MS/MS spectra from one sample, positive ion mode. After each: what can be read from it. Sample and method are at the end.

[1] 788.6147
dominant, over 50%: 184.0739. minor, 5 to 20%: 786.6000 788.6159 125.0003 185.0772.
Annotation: Fragments are those of a phosphatidylcholine. Mass fits PC 36:1, C44H86NO8P, as [M+H]+. RT 716 s.
Annotated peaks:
  m/z 125.0003 C2H6O4P+
  m/z 184.0739 C5H15NO4P+
  m/z 788.6159 C44H87NO8P+ precursor

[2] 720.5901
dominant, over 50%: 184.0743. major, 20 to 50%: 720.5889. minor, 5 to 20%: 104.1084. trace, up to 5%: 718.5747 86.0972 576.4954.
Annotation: ether phosphatidylcholine; PC O-32:0; C40H82NO7P; [M+H]+. RT 718 s.
Annotated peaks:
  m/z 104.1084 C5H14NO+
  m/z 184.0743 C5H15NO4P+
  m/z 720.5889 C40H83NO7P+ precursor

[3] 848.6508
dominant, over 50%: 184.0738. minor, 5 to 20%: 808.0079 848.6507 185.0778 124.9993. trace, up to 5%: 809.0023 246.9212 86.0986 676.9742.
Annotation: [M+H]+ of PC O-42:6, C50H90NO7P (rule-based lipid annotation). RT 724 s.
Annotated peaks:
  m/z 184.0738 C5H15NO4P+
  m/z 848.6507 C50H91NO7P+ precursor

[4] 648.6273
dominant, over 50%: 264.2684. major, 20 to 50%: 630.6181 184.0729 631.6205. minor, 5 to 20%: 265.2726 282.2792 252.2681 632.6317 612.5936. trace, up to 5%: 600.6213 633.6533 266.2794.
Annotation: Cer 18:1;O2/24:1, C42H81NO3, [M+H]+; ceramide by its class-specific fragments. RT 776 s.

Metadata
Instrument: maXis 4G
Run type: blank
Study: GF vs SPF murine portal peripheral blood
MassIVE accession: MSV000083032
